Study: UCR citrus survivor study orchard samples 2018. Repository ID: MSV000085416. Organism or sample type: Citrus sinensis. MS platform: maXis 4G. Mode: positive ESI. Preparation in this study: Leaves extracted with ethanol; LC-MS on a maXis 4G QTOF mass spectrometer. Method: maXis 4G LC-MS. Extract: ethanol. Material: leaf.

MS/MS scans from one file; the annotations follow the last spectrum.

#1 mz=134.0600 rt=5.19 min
[134.0598, 100] (C8H8NO+ precursor); [124.0160, 2]; [116.0492, 28] (C8H6N+ (H2O lost)); [106.0654, 12] (C7H8N+ (CO lost)); [105.0733, 2]; [100.9355, 2]; [91.0540, 6] (C7H7+ (HNCO lost)); [79.0558, 9]
#2 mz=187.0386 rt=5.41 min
[187.0390, 100] (C11H7O3+ precursor); [185.0597, 1]; [171.0443, 2]; [159.0442, 12] (C10H7O2+ (CO lost)); [143.0508, 3]; [133.0650, 2]; [132.0525, 3]; [131.0489, 33] (C9H7O+ (C2O2 lost)); [128.0625, 1]; [115.0541, 3] (C9H7+ (C2O3 lost))
#3 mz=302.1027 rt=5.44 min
[302.1024, 100] (C16H16NO5+ precursor); [288.0788, 4]; [287.0782, 36] (C15H13NO5+•); [286.0696, 18] (C15H12NO5+ (CH4 lost)); [273.0605, 3]; [272.0561, 12] (C14H10NO5+ (C2H6 lost)); [270.0714, 5]; [269.0680, 19] (C15H11NO4+•); [259.0816, 6]; [258.0770, 30] (C14H12NO4+ (C2H4O lost)); [244.0616, 11]; [241.0723, 6] (C14H11NO3+•); [215.0595, 3]; [212.0704, 4] (C13H10NO2+ (C3H6O3 lost))
#4 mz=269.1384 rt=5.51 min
[266.0714, 19]; [257.0671, 9]; [241.1431, 11] (C13H21O4+ (CO lost)); [229.0875, 10]; [209.1182, 29]; [191.1064, 14] (C12H15O2+ (C2H6O3 lost)); [182.1237, 10]; [181.1224, 94] (C11H17O2+ (C3H4O3 lost)); [167.1103, 9]; [164.0809, 8]; [163.0759, 99] (C10H11O2+); [136.0832, 7]; [135.0807, 100] (C9H11O+); [107.0851, 62] (C8H11+)
#5 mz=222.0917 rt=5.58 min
[222.0921, 38] (C15H12NO+ precursor); [203.1773, 14]; [149.0229, 5]; [147.1168, 8]; [135.1140, 5]; [120.0525, 9]; [119.0871, 4]; [119.0493, 100] (C8H7O+); [107.0859, 7]; [105.0333, 18] (C7H5O+); [104.0500, 4]; [95.0875, 5]; [91.0542, 81] (C7H7+); [85.0650, 5]
#6 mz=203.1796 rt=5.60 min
[203.1795, 100] (C15H23+ precursor); [175.1480, 3] (C13H19+ (C2H4 lost)); [161.1339, 9]; [148.1196, 2]; [147.1169, 15] (C11H15+ (C4H8 lost)); [133.1006, 8] (C10H13+ (C5H10 lost)); [121.1006, 3] (C9H13+ (C6H10 lost)); [119.0847, 10] (C9H11+ (C6H12 lost)); [109.1008, 13] (C8H13+ (C7H10 lost)); [107.0855, 9] (C8H11+ (C7H12 lost)); [105.0698, 6] (C8H9+ (C7H14 lost)); [95.0850, 11] (C7H11+); [93.0680, 2]; [81.0710, 4]
#7 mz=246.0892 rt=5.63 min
[246.0889, 87] (C15H13NNaO+ precursor); [230.0911, 9]; [229.0874, 50]; [203.0693, 11]; [190.0554, 9]; [189.0548, 100] (C12H8NNa+•); [188.0404, 10]; [187.0266, 6]; [177.0556, 9]; [175.0389, 21] (C11H6NNa+•); [131.0486, 27] (C9H7O+); [121.0999, 7]; [115.0539, 10] (C9H7+); [105.0327, 8] (C7H5O+)
#8 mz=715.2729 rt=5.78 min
[371.1389, 3]; [370.1344, 22]; [369.1316, 100]; [285.0736, 7] (C14H14NaO5+); [268.0675, 3]; [267.0631, 22] (C14H12NaO4+); [203.0707, 5] (C12H11O3+)
#9 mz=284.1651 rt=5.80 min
[267.1574, 7]; [266.1538, 31] (C18H20NO+ (H2O lost)); [256.0605, 21]; [238.1593, 14] (C17H20N+ (CH2O2 lost)); [224.1076, 14] (C15H14NO+ (C3H8O lost)); [197.1155, 12]; [196.1126, 81] (C14H14N+ (C4H8O2 lost)); [194.0969, 6] (C14H12N+ (C4H10O2 lost)); [183.1028, 5]; [182.0932, 10]; [181.0887, 100] (C13H11N+•); [180.0801, 20] (C13H10N+); [168.0804, 8] (C12H10N+); [167.0728, 5]
#10 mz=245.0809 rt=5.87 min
[245.0813, 100] (C14H13O4+ precursor); [227.0705, 13] (C14H11O3+ (H2O lost)); [217.0859, 9] (C13H13O3+ (CO lost)); [215.0722, 3]; [203.0358, 3]; [190.0573, 5]; [189.0554, 15] (C11H9O3+ (C3H4O lost)); [189.0196, 3]; [187.0389, 3] (C11H7O3+ (C3H6O lost)); [181.0647, 3] (C13H9O+ (CH2O2 + H2O lost)); [176.0438, 6]; [175.0389, 55] (C10H7O3+ (C4H6O lost)); [147.0428, 9]; [131.0492, 3] (C9H7O+)
#11 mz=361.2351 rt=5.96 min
[361.2365, 48] (C20H34NaO4+ precursor); [359.2178, 4]; [337.0666, 2]; [259.1712, 3]; [258.1124, 3]; [244.1705, 3]; [243.1740, 27] (C17H23O+); [213.1281, 7]; [171.0791, 3]; [142.0553, 4]; [141.0524, 100] (C5H10NaO3+); [121.1007, 4]; [105.0337, 2]; [81.0703, 2]
#12 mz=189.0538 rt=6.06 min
[189.0542, 100] (C11H9O3+ precursor); [187.0392, 2]; [162.0638, 2]; [161.0590, 11] (C10H9O2+ (CO lost)); [159.0436, 5] (C10H7O2+ (CH2O lost)); [146.0354, 3]; [133.0648, 3] (C9H9O+ (C2O2 lost)); [132.0527, 5]; [131.0489, 43] (C9H7O+ (C2H2O2 lost)); [118.0400, 2]; [103.0530, 4]

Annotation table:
1 (134.0600): Composition C8H8NO+; not identified further. May be an in-source fragment.
2 (187.0386): Composition C11H7O3+; not identified further. Class: Coumarins and derivatives.
3 (302.1027): C16H16NO5+; most likely C16H15NO5 as [M+H]+. No structure assigned. Class: Quinolines and derivatives.
Chance of each structure for C16H15NO5 [M+H]+: Citpressine I, COc1cc(O)c2c(=O)c3ccc(O)c(OC)c3n(C)c2c1, p=22%; 1-hydroxy-3,5,6-trimethoxy-10H-acridin-9-one, COc1cc(O)c2c(=O)c3ccc(OC)c(OC)c3[nH]c2c1, p=4%; grandisine I, COc1cc(O)c2c(=O)c3ccc(OC)c(O)c3n(C)c2c1, p=4%; not listed, p=70%
4 (269.1384): Composition C14H21O5+; not identified further.
5 (222.0917): Composition C15H12NO+; not identified further.
6 (203.1796): Composition C15H23+; not identified further.
7 (246.0892): Composition C15H13NNaO+; not identified further. Another ion of the same compound would help confirm this.
8 (715.2729): Composition C38H44NaO12+; not identified further. Class: Coumarins and derivatives.
9 (284.1651): C18H22NO2+; most likely C18H21NO2 as [M+H]+. No structure assigned.
10 (245.0809): Composition C14H13O4+; not identified further. Class: Coumarins and derivatives. May be an in-source fragment.
11 (361.2351): C20H34NaO4+; most likely C20H34O4 as [M+Na]+. No structure assigned. Class: Prenol lipids.
12 (189.0538): Composition C11H9O3+; not identified further.
Chance of each structure for C11H10O4 [M+H-H2O]+: 8-(hydroxymethyl)-7-methoxy-2H-chromen-2-one, COc1ccc2ccc(=O)oc2c1CO, p=11%; not listed, p=89%
